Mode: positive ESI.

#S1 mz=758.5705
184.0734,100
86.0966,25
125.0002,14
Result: PC 34:2, C42H80NO8P, [M+H]+; phosphatidylcholine by its class-specific fragments. tR 9.1 min.
Fragment ions: 86.0966 C5H12N+; 125.0002 C2H6O4P+; 184.0734 C5H15NO4P+

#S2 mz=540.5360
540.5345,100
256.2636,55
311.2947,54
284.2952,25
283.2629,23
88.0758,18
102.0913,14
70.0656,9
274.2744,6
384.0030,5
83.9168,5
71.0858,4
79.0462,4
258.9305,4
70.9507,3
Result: The ion is C34H70NO3+. tR 9.1 min.
Fragment ions: 70.0656 C4H8N+; 71.0858 C5H11+; 88.0758 C4H10NO+; 102.0913 C5H12NO+; 256.2636 C16H34NO+; 274.2744 C16H36NO2+; 283.2629 C18H35O2+; 284.2952 C18H38NO+; 311.2947 C20H39O2+; 540.5345 C34H70NO3+ precursor

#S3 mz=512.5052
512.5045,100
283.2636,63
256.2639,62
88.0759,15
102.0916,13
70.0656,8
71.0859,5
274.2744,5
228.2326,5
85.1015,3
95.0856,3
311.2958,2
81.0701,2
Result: The ion is C32H66NO3+. tR 9.3 min.
Fragment ions: 70.0656 C4H8N+; 71.0859 C5H11+; 85.1015 C6H13+; 88.0759 C4H10NO+; 95.0856 C7H11+; 102.0916 C5H12NO+; 228.2326 C14H30NO+; 256.2639 C16H34NO+; 274.2744 C16H36NO2+; 283.2636 C18H35O2+; 512.5045 C32H66NO3+ precursor

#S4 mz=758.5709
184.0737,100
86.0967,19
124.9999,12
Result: phosphatidylcholine; PC 34:2; C42H80NO8P; [M+H]+. tR 9.9 min.
Fragment ions: 86.0967 C5H12N+; 124.9999 C2H6O4P+; 184.0737 C5H15NO4P+

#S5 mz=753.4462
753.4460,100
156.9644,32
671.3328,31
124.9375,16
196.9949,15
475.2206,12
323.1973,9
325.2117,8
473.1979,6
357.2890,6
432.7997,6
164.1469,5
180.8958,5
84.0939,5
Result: Unassigned. tR 9.7 min.

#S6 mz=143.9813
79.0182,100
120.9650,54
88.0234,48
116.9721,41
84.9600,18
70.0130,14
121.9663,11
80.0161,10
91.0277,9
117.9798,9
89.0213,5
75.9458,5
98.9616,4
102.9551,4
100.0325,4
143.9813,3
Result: No annotation. tR 9.2 min.

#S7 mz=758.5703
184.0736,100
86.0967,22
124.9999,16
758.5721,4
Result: phosphatidylcholine; PC 34:2; C42H80NO8P; [M+H]+. Sum composition; the individual chains are not resolved. tR 8.6 min.
Fragment ions: 86.0967 C5H12N+; 124.9999 C2H6O4P+; 184.0736 C5H15NO4P+; 758.5721 C42H81NO8P+ precursor

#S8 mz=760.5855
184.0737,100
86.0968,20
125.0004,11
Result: [M+H]+ of PC 34:1, C42H82NO8P (rule-based lipid annotation). Only the total of carbons and double bonds is known. tR 9.3 min.
Fragment ions: 86.0968 C5H12N+; 125.0004 C2H6O4P+; 184.0737 C5H15NO4P+

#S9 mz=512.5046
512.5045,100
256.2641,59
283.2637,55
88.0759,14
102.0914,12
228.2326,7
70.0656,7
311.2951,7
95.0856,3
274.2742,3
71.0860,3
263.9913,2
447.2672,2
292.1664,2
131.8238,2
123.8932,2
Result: The ion is C32H66NO3+. tR 9.8 min.
Fragment ions: 70.0656 C4H8N+; 71.0860 C5H11+; 88.0759 C4H10NO+; 95.0856 C7H11+; 102.0914 C5H12NO+; 228.2326 C14H30NO+; 256.2641 C16H34NO+; 274.2742 C16H36NO2+; 283.2637 C18H35O2+; 311.2951 C20H39O2+; 512.5045 C32H66NO3+ precursor

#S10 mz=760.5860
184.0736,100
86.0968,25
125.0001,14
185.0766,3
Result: Lipid: PC 34:1 (C42H82NO8P, [M+H]+). tR 9.5 min.
Fragment ions: 86.0968 C5H12N+; 125.0001 C2H6O4P+; 184.0736 C5H15NO4P+

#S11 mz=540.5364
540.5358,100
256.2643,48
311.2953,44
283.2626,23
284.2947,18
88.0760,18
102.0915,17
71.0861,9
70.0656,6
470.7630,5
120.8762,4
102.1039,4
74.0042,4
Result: The ion is C34H70NO3+. tR 9.8 min.
Fragment ions: 70.0656 C4H8N+; 71.0861 C5H11+; 88.0760 C4H10NO+; 102.0915 C5H12NO+; 256.2643 C16H34NO+; 283.2626 C18H35O2+; 284.2947 C18H38NO+; 311.2953 C20H39O2+; 540.5358 C34H70NO3+ precursor

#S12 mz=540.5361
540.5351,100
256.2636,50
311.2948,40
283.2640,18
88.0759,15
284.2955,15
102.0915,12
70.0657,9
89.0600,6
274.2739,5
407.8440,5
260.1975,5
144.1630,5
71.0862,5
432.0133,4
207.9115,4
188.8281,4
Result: The ion is C34H70NO3+. tR 8.6 min.
Fragment ions: 70.0657 C4H8N+; 71.0862 C5H11+; 88.0759 C4H10NO+; 102.0915 C5H12NO+; 256.2636 C16H34NO+; 274.2739 C16H36NO2+; 283.2640 C18H35O2+; 284.2955 C18H38NO+; 311.2948 C20H39O2+; 540.5351 C34H70NO3+ precursor

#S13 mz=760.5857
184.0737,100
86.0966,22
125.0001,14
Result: Level 3: PC 34:1 | C42H82NO8P | [M+H]+. tR 9.7 min.
Fragment ions: 86.0966 C5H12N+; 125.0001 C2H6O4P+; 184.0737 C5H15NO4P+

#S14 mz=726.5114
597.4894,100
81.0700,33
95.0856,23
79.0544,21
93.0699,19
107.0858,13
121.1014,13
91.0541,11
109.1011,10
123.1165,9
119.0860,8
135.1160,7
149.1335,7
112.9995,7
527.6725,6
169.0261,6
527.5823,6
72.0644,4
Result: Likely formula C40H69O8P ([M+NH4]+, ion C40H73NO8P+). tR 9.7 min.
Chance of each structure for C40H69O8P [M+NH4]+: CCC=CCC=CCC=CCCCCCCCC(=O)OC(COC(=O)CCCCCCCC=CCC=CCCCCC)COP(=O)(O)OC, p=0.30; CCC=CCC=CCC=CCCCCCCCCCC(=O)OC(COC(=O)CCCCCCCC=CCC=CCCC)COP(=O)(O)OC, p=0.04; none of these, p=0.66
Fragment ions: 79.0544 C6H7+; 81.0700 C6H9+; 91.0541 C7H7+; 93.0699 C7H9+; 95.0856 C7H11+; 107.0858 C8H11+; 109.1011 C8H13+; 112.9995 CH6O4P+; 119.0860 C9H11+; 121.1014 C9H13+; 123.1165 C9H15+; 149.1335 C11H17+; 169.0261 C4H10O5P+; 597.4894 C39H65O4+

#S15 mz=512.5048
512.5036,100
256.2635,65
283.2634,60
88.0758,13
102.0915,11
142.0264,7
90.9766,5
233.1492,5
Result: The ion is C32H66NO3+. tR 8.8 min.
Fragment ions: 88.0758 C4H10NO+; 102.0915 C5H12NO+; 256.2635 C16H34NO+; 283.2634 C18H35O2+; 512.5036 C32H66NO3+ precursor

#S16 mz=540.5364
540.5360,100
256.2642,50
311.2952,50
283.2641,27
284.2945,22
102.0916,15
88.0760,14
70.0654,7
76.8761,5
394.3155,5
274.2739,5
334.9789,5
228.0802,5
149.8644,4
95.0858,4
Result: The ion is C34H70NO3+. tR 9.3 min.
Fragment ions: 70.0654 C4H8N+; 88.0760 C4H10NO+; 95.0858 C7H11+; 102.0916 C5H12NO+; 256.2642 C16H34NO+; 274.2739 C16H36NO2+; 283.2641 C18H35O2+; 284.2945 C18H38NO+; 311.2952 C20H39O2+; 540.5360 C34H70NO3+ precursor

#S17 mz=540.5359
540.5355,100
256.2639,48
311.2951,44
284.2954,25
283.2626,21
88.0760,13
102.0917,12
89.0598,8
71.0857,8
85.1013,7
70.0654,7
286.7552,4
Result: The ion is C34H70NO3+. tR 8.9 min.
Fragment ions: 70.0654 C4H8N+; 71.0857 C5H11+; 85.1013 C6H13+; 88.0760 C4H10NO+; 102.0917 C5H12NO+; 256.2639 C16H34NO+; 283.2626 C18H35O2+; 284.2954 C18H38NO+; 311.2951 C20H39O2+; 540.5355 C34H70NO3+ precursor

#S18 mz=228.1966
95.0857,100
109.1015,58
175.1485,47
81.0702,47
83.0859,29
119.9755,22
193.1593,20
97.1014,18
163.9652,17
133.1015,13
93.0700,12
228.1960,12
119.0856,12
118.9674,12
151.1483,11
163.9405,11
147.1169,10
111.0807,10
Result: The ion is C13H26NO2+. tR 9.6 min.
Fragment ions: 81.0702 C6H9+; 83.0859 C6H11+; 93.0700 C7H9+; 95.0857 C7H11+; 97.1014 C7H13+; 109.1015 C8H13+; 111.0807 C7H11O+; 119.0856 C9H11+; 133.1015 C10H13+ (loss of C3H13NO2); 147.1169 C11H15+ (loss of C2H11NO2); 151.1483 C11H19+ (loss of C2H7NO2); 175.1485 C13H19+ (loss of 2 H2O + NH3); 193.1593 C13H21O+ (loss of H2O + NH3); 228.1960 C13H26NO2+ precursor

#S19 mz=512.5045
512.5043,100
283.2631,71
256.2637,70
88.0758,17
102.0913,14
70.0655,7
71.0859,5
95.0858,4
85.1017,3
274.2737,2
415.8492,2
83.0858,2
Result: The ion is C32H66NO3+. tR 9.1 min.
Fragment ions: 70.0655 C4H8N+; 71.0859 C5H11+; 85.1017 C6H13+; 88.0758 C4H10NO+; 95.0858 C7H11+; 102.0913 C5H12NO+; 256.2637 C16H34NO+; 283.2631 C18H35O2+; 512.5043 C32H66NO3+ precursor

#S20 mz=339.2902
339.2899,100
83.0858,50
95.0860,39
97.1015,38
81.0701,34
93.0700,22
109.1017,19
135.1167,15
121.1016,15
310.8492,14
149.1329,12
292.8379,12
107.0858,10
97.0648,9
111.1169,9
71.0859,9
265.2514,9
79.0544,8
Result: The ion is C21H39O3+. tR 8.7 min.
Fragment ions: 71.0859 C5H11+; 79.0544 C6H7+; 81.0701 C6H9+; 83.0858 C6H11+; 93.0700 C7H9+; 95.0860 C7H11+; 97.0648 C6H9O+; 97.1015 C7H13+; 107.0858 C8H11+; 109.1017 C8H13+; 111.1169 C8H15+; 121.1016 C9H13+; 135.1167 C10H15+; 149.1329 C11H17+; 339.2899 C21H39O3+ precursor

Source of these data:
Listed for the study as a whole: Homo sapiens, Solanum lycopersicum
MS platform: Q Exactive
Group: mixture percent fecal 1_fecal 2_tomato_serum: 0_0_0_100
Extract: 70/30 methanol/water, SPE
Method: C18-RTshift chromatography, positive mode, Q Exactive
Material: human serum (NIST SRM 1950)
Data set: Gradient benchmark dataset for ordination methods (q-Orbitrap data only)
